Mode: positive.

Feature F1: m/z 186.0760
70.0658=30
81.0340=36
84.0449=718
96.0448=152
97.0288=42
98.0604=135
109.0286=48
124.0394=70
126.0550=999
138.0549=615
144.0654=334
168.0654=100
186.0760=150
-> The ion is C8H12NO4+. It comes off at 1.7 min.
Peak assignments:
84.0449 C4H6NO+ (loss of C4H6O3)
96.0448 C5H6NO+ (loss of C3H6O3)
97.0288 C5H5O2+ (loss of C3H7NO2)
98.0604 C5H8NO+ (loss of C3H4O3)
109.0286 C6H5O2+ (loss of C2H7NO2)
124.0394 C6H6NO2+ (loss of C2H6O2)
126.0550 C6H8NO2+ (loss of C2H4O2)
138.0549 C7H8NO2+ (loss of CH4O2)
144.0654 C6H10NO3+ (loss of C2H2O)
168.0654 C8H10NO3+ (loss of H2O)
186.0760 precursor

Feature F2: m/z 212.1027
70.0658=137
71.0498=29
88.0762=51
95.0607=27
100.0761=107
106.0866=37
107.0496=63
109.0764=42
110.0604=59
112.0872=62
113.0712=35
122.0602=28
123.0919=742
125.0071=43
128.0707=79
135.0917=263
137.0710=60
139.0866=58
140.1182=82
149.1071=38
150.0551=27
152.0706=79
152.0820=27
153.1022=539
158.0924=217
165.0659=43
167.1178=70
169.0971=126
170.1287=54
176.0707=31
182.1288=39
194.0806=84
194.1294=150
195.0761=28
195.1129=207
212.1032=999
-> The ion is C9H14N3O3+. It comes off at 1.7 min.
Peak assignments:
70.0658 C4H8N+ (loss of C5H6N2O3)
88.0762 C4H10NO+ (loss of C5H4N2O2)
100.0761 C5H10NO+ (loss of C4H4N2O2)
107.0496 C7H7O+ (loss of C2H7N3O2)
109.0764 C6H9N2+ (loss of C3H5NO3)
110.0604 C6H8NO+ (loss of C3H6N2O2)
112.0872 C5H10N3+ (loss of C4H4O3)
113.0712 C5H9N2O+ (loss of C4H5NO2)
123.0919 C7H11N2+ (loss of C2H3NO3)
128.0707 C6H10NO2+ (loss of C3H4N2O)
135.0917 C8H11N2+ (loss of CH3NO3)
137.0710 C7H9N2O+ (loss of C2H5NO2)
139.0866 C7H11N2O+ (loss of C2H3NO2)
140.1182 C7H14N3+ (loss of C2O3)
152.0706 C8H10NO2+ (loss of CH4N2O)
153.1022 C8H13N2O+ (loss of CHNO2)
158.0924 C6H12N3O2+ (loss of C3H2O)
165.0659 C8H9N2O2+ (loss of CH5NO)
169.0971 C8H13N2O2+ (loss of HNCO)
212.1032 precursor

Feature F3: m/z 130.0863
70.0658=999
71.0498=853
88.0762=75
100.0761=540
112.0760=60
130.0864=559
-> The ion is C6H12NO2+. It comes off at 1.8 min.
Peak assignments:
70.0658 C4H8N+ (loss of C2H4O2)
71.0498 C4H7O+ (loss of C2H5NO)
88.0762 C4H10NO+ (loss of C2H2O)
100.0761 C5H10NO+ (loss of CH2O)
112.0760 C6H10NO+ (loss of H2O)
130.0864 precursor
Candidates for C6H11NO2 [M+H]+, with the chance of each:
4-Acetamidobutanal, CC(=O)NCCCC=O 0.32
not listed 0.68

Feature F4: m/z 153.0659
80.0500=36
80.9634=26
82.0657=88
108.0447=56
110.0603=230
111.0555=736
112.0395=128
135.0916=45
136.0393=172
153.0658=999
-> Ion C7H9N2O2+, likely [M+H]+ of C7H8N2O2; structure open. Class: Carboxylic acids and derivatives. It comes off at 1.8 min.
Peak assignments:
80.0500 C5H6N+ (loss of C2H3NO2)
82.0657 C5H8N+ (loss of C2HNO2)
108.0447 C6H6NO+ (loss of CH3NO)
110.0603 C6H8NO+ (loss of HNCO)
111.0555 C5H7N2O+ (loss of C2H2O)
112.0395 C5H6NO2+ (loss of C2H3N)
136.0393 C7H6NO2+ (loss of NH3)
153.0658 precursor
Candidates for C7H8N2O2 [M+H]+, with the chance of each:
N1-Methyl-2-pyridone-5-carboxamide, Cn1cc(C(N)=O)ccc1=O 0.30
not listed 0.70

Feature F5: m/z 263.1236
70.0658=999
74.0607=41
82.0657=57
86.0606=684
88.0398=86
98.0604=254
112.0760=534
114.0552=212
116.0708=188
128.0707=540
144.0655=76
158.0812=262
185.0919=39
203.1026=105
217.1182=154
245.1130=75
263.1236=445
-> Ion C10H19N2O6+, likely [M+H]+ of C10H18N2O6; structure open. Class: Carboxylic acids and derivatives. It comes off at 1.8 min.
Peak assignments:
70.0658 C4H8N+ (loss of C6H11NO6)
74.0607 C3H8NO+ (loss of C7H11NO5)
82.0657 C5H8N+ (loss of C5H11NO6)
86.0606 C4H8NO+ (loss of C6H11NO5)
88.0398 C3H6NO2+ (loss of C7H13NO4)
98.0604 C5H8NO+ (loss of C5H11NO5)
112.0760 C6H10NO+ (loss of C4H9NO5)
114.0552 C5H8NO2+ (loss of C5H11NO4)
116.0708 C5H10NO2+ (loss of C5H9NO4)
128.0707 C6H10NO2+ (loss of C4H9NO4)
144.0655 C6H10NO3+ (loss of C4H9NO3)
158.0812 C7H12NO3+ (loss of C3H7NO3)
203.1026 C8H15N2O4+ (loss of C2H4O2)
217.1182 C9H17N2O4+ (loss of CH2O2)
245.1130 C10H17N2O5+ (loss of H2O)
263.1236 precursor

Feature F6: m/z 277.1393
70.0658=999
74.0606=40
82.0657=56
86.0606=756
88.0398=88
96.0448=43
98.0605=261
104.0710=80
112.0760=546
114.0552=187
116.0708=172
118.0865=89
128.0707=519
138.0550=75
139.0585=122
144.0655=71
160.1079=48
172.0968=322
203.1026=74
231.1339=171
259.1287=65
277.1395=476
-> Ion C11H21N2O6+, likely [M+H]+ of C11H20N2O6; structure open. Class: Carboxylic acids and derivatives. It comes off at 1.8 min.
Peak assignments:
70.0658 C4H8N+
82.0657 C5H8N+ (loss of C6H13NO6)
86.0606 C4H8NO+ (loss of C7H13NO5)
88.0398 C3H6NO2+ (loss of C8H15NO4)
96.0448 C5H6NO+ (loss of C6H15NO5)
98.0605 C5H8NO+ (loss of C6H13NO5)
104.0710 C4H10NO2+ (loss of C7H11NO4)
112.0760 C6H10NO+ (loss of C5H11NO5)
114.0552 C5H8NO2+ (loss of C6H13NO4)
116.0708 C5H10NO2+ (loss of C6H11NO4)
118.0865 C5H12NO2+ (loss of C6H9NO4)
128.0707 C6H10NO2+ (loss of C5H11NO4)
138.0550 C7H8NO2+ (loss of C4H13NO4)
144.0655 C6H10NO3+ (loss of C5H11NO3)
172.0968 C8H14NO3+ (loss of C3H7NO3)
203.1026 C8H15N2O4+ (loss of C3H6O2)
231.1339 C10H19N2O4+ (loss of CH2O2)
259.1287 C11H19N2O5+ (loss of H2O)
277.1395 precursor
Candidates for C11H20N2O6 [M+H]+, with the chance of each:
NCCCC(NC(CCCC(=O)O)C(=O)O)C(=O)O 0.19
not listed 0.81

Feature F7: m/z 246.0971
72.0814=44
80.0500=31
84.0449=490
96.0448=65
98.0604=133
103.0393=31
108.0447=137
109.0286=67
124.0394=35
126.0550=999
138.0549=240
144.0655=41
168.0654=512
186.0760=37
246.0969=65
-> The ion is C10H16NO6+. It comes off at 1.9 min.
Peak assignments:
72.0814 C4H10N+ (loss of C6H6O6)
84.0449 C4H6NO+ (loss of C6H10O5)
96.0448 C5H6NO+ (loss of C5H10O5)
98.0604 C5H8NO+ (loss of C5H8O5)
108.0447 C6H6NO+ (loss of C4H10O5)
109.0286 C6H5O2+ (loss of C4H11NO4)
126.0550 C6H8NO2+ (loss of C4H8O4)
138.0549 C7H8NO2+ (loss of C3H8O4)
144.0655 C6H10NO3+ (loss of C4H6O3)
168.0654 C8H10NO3+ (loss of C2H6O3)
246.0969 precursor

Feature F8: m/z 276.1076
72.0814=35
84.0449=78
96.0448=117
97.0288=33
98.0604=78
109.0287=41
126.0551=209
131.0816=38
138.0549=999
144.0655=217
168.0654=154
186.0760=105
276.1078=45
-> The ion is C11H18NO7+. It comes off at 1.9 min.
Peak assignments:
84.0449 C4H6NO+ (loss of C7H12O6)
96.0448 C5H6NO+ (loss of C6H12O6)
98.0604 C5H8NO+ (loss of C6H10O6)
109.0287 C6H5O2+ (loss of C5H13NO5)
126.0551 C6H8NO2+ (loss of C5H10O5)
138.0549 C7H8NO2+ (loss of C4H10O5)
144.0655 C6H10NO3+ (loss of C5H8O4)
168.0654 C8H10NO3+ (loss of C3H8O4)
186.0760 C8H12NO4+ (loss of C3H6O3)
276.1078 precursor

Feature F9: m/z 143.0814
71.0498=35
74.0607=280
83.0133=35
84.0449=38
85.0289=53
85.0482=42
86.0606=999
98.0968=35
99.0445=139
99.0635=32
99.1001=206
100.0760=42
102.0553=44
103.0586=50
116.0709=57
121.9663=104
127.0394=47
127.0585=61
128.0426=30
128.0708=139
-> The ion is C6H11N2O2+. It comes off at 1.9 min.
Peak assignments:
74.0607 C3H8NO+ (loss of C3H3NO)
85.0289 C4H5O2+ (loss of C2H6N2)
86.0606 C4H8NO+ (loss of C2H3NO)
99.0445 C5H7O2+ (loss of CH4N2)
100.0760 C5H10NO+ (loss of HNCO)
102.0553 C4H8NO2+ (loss of C2H3N)
116.0709 C5H10NO2+ (loss of HCN)

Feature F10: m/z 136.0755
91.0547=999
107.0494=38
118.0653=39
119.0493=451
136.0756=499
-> The ion is C8H10NO+. It comes off at 1.9 min.
Peak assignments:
91.0547 C7H7+ (loss of CH3NO)
119.0493 C8H7O+ (loss of NH3)
136.0756 precursor

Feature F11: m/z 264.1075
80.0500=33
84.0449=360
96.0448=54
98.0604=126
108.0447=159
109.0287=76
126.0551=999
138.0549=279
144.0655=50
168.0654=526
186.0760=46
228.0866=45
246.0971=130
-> Ion C10H18NO7+, likely [M+H]+ of C10H17NO7; structure open. It comes off at 1.9 min.
Peak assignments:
84.0449 C4H6NO+ (loss of C6H12O6)
96.0448 C5H6NO+ (loss of C5H12O6)
98.0604 C5H8NO+ (loss of C5H10O6)
108.0447 C6H6NO+ (loss of C4H12O6)
109.0287 C6H5O2+ (loss of C4H13NO5)
126.0551 C6H8NO2+ (loss of C4H10O5)
138.0549 C7H8NO2+ (loss of C3H10O5)
144.0655 C6H10NO3+ (loss of C4H8O4)
168.0654 C8H10NO3+ (loss of C2H8O4)
186.0760 C8H12NO4+ (loss of C2H6O3)
228.0866 C10H14NO5+ (loss of 2 H2O)
246.0971 C10H16NO6+ (loss of H2O)
Candidates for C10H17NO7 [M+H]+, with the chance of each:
CC(=O)NC1C(O)OC(COC(C)=O)C(O)C1O 0.28
CC(=O)N(C(C)=O)C1C(O)OC(CO)C(O)C1O 0.09
not listed 0.63

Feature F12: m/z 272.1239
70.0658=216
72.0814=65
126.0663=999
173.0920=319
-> Ion C11H18N3O5+, likely [M+H]+ of C11H17N3O5; structure open. It comes off at 1.9 min.
Peak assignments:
70.0658 C4H8N+
72.0814 C4H10N+
126.0663 C5H8N3O+ (loss of C6H10O4)
173.0920 C7H13N2O3+ (loss of C4H5NO2)

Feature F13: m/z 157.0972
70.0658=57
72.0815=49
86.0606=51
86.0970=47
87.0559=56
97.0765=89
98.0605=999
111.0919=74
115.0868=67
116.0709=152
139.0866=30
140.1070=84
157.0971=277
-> The ion is C7H13N2O2+. It comes off at 1.9 min.
Peak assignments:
70.0658 C4H8N+ (loss of C3H5NO2)
72.0815 C4H10N+ (loss of C3H3NO2)
86.0606 C4H8NO+ (loss of C3H5NO)
86.0970 C5H12N+ (loss of C2HNO2)
87.0559 C3H7N2O+ (loss of C4H6O)
97.0765 C5H9N2+ (loss of C2H4O2)
98.0605 C5H8NO+ (loss of C2H5NO)
111.0919 C6H11N2+ (loss of CH2O2)
115.0868 C5H11N2O+ (loss of C2H2O)
116.0709 C5H10NO2+ (loss of C2H3N)
157.0971 precursor

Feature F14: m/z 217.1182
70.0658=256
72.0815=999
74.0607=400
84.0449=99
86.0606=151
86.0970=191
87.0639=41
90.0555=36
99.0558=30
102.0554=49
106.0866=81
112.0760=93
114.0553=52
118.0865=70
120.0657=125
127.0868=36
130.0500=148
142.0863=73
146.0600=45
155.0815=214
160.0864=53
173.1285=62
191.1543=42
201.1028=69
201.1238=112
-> Ion C9H17N2O4+, likely [M+H]+ of C9H16N2O4; structure open. It comes off at 2.0 min.
Peak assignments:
70.0658 C4H8N+ (loss of C5H9NO4)
72.0815 C4H10N+ (loss of C5H7NO4)
74.0607 C3H8NO+ (loss of C6H9NO3)
84.0449 C4H6NO+ (loss of C5H11NO3)
86.0606 C4H8NO+ (loss of C5H9NO3)
86.0970 C5H12N+ (loss of C4H5NO4)
102.0554 C4H8NO2+ (loss of C5H9NO2)
106.0866 C4H12NO2+ (loss of C5H5NO2)
112.0760 C6H10NO+ (loss of C3H7NO3)
114.0553 C5H8NO2+ (loss of C4H9NO2)
118.0865 C5H12NO2+ (loss of C4H5NO2)
120.0657 C4H10NO3+ (loss of C5H7NO)
130.0500 C5H8NO3+ (loss of C4H9NO)
142.0863 C7H12NO2+ (loss of C2H5NO2)
146.0600 C9H8NO+ (loss of H9NO3)
155.0815 C7H11N2O2+ (loss of C2H6O2)
173.1285 C8H17N2O2+ (loss of CO2)

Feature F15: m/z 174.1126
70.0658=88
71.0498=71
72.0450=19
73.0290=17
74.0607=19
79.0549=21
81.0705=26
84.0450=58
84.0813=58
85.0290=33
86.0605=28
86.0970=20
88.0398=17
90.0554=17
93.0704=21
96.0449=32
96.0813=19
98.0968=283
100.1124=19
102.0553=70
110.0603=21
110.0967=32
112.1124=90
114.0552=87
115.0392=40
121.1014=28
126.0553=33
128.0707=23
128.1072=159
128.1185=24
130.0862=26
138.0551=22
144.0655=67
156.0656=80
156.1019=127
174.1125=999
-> Ion C8H16NO3+, likely [M+H]+ of C8H15NO3; structure open. It comes off at 2.0 min.
Peak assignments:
70.0658 C4H8N+ (loss of C4H8O3)
71.0498 C4H7O+ (loss of C4H9NO2)
72.0450 C3H6NO+ (loss of C5H10O2)
73.0290 C3H5O2+ (loss of C5H11NO)
74.0607 C3H8NO+ (loss of C5H8O2)
79.0549 C6H7+ (loss of C2H9NO3)
81.0705 C6H9+ (loss of C2H7NO3)
84.0450 C4H6NO+ (loss of C4H10O2)
84.0813 C5H10N+ (loss of C3H6O3)
85.0290 C4H5O2+ (loss of C4H11NO)
86.0605 C4H8NO+ (loss of C4H8O2)
86.0970 C5H12N+ (loss of C3H4O3)
88.0398 C3H6NO2+ (loss of C5H10O)
90.0554 C3H8NO2+ (loss of C5H8O)
93.0704 C7H9+ (loss of CH7NO3)
96.0449 C5H6NO+ (loss of C3H10O2)
96.0813 C6H10N+ (loss of C2H6O3)
98.0968 C6H12N+ (loss of C2H4O3)
100.1124 C6H14N+ (loss of C2H2O3)
102.0553 C4H8NO2+ (loss of C4H8O)
110.0603 C6H8NO+ (loss of C2H8O2)
110.0967 C7H12N+ (loss of CH2O2 + H2O)
112.1124 C7H14N+ (loss of CH2O3)
114.0552 C5H8NO2+ (loss of C3H8O)
115.0392 C5H7O3+ (loss of C3H9N)
126.0553 C6H8NO2+ (loss of C2H8O)
128.0707 C6H10NO2+ (loss of C2H6O)
128.1072 C7H14NO+ (loss of CH2O2)
130.0862 C6H12NO2+ (loss of C2H4O)
144.0655 C6H10NO3+ (loss of C2H6)
156.1019 C8H14NO2+ (loss of H2O)
174.1125 precursor

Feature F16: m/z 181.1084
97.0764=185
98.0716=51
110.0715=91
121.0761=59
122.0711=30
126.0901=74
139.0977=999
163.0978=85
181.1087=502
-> The ion is C8H13N4O+. It comes off at 2.0 min.
Peak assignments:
97.0764 C5H9N2+ (loss of C3H4N2O)
98.0716 C4H8N3+ (loss of C4H5NO)
110.0715 C5H8N3+ (loss of C3H5NO)
121.0761 C7H9N2+ (loss of CH4N2O)
139.0977 C6H11N4+ (loss of C2H2O)
163.0978 C8H11N4+ (loss of H2O)
181.1087 precursor

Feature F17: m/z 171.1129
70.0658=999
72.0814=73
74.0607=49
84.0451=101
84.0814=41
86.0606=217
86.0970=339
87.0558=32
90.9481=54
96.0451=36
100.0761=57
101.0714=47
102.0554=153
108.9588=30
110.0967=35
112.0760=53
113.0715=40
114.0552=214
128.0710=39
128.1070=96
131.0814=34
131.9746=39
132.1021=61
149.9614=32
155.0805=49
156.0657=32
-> The ion is C8H15N2O2+. It comes off at 2.1 min.
Peak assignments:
70.0658 C4H8N+ (loss of C4H7NO2)
72.0814 C4H10N+ (loss of C4H5NO2)
74.0607 C3H8NO+ (loss of C5H7NO)
84.0451 C4H6NO+ (loss of C4H9NO)
84.0814 C5H10N+ (loss of C3H5NO2)
86.0606 C4H8NO+ (loss of C4H7NO)
86.0970 C5H12N+ (loss of C3H3NO2)
100.0761 C5H10NO+ (loss of C3H5NO)
101.0714 C4H9N2O+ (loss of C4H6O)
102.0554 C4H8NO2+ (loss of C4H7N)
112.0760 C6H10NO+ (loss of C2H5NO)
113.0715 C5H9N2O+ (loss of C3H6O)
114.0552 C5H8NO2+ (loss of C3H7N)
128.1070 C7H14NO+ (loss of HNCO)
132.1021 C6H14NO2+ (loss of C2HN)

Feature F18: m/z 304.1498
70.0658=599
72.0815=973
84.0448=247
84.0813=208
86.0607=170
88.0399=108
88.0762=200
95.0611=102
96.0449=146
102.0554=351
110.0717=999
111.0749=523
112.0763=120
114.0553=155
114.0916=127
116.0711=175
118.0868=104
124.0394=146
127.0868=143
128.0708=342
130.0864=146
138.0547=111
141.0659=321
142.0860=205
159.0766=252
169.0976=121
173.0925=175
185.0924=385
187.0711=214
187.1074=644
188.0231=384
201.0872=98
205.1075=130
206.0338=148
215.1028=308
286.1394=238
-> Ion C12H22N3O6+, likely [M+H]+ of C12H21N3O6; structure open. It comes off at 2.1 min.
Peak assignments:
70.0658 C4H8N+
72.0815 C4H10N+
84.0448 C4H6NO+
84.0813 C5H10N+
86.0607 C4H8NO+
88.0399 C3H6NO2+
88.0762 C4H10NO+
95.0611 C5H7N2+
96.0449 C5H6NO+
102.0554 C4H8NO2+
110.0717 C5H8N3+ (loss of C7H14O6)
114.0553 C5H8NO2+ (loss of C7H14N2O4)
114.0916 C6H12NO+ (loss of C6H10N2O5)
116.0711 C5H10NO2+ (loss of C7H12N2O4)
118.0868 C5H12NO2+ (loss of C7H10N2O4)
124.0394 C6H6NO2+ (loss of C6H16N2O4)
127.0868 C6H11N2O+ (loss of C6H11NO5)
128.0708 C6H10NO2+ (loss of C6H12N2O4)
130.0864 C6H12NO2+ (loss of C6H10N2O4)
138.0547 C7H8NO2+ (loss of C5H14N2O4)
141.0659 C6H9N2O2+ (loss of C6H13NO4)
142.0860 C7H12NO2+ (loss of C5H10N2O4)
159.0766 C6H11N2O3+ (loss of C6H11NO3)
169.0976 C8H13N2O2+ (loss of C4H9NO4)
173.0925 C7H13N2O3+ (loss of C5H9NO3)
185.0924 C8H13N2O3+ (loss of C4H9NO3)
187.0711 C7H11N2O4+ (loss of C5H11NO2)
187.1074 C8H15N2O3+ (loss of C4H7NO3)
201.0872 C8H13N2O4+ (loss of C4H9NO2)
205.1075 C9H17O5+ (loss of C3H5N3O)
215.1028 C9H15N2O4+ (loss of C3H7NO2)
286.1394 C12H20N3O5+ (loss of H2O)

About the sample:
Instrument: Q Exactive
Run details: run type: medium control; medium: modified maltose-yeast extract-malt extract agar
Data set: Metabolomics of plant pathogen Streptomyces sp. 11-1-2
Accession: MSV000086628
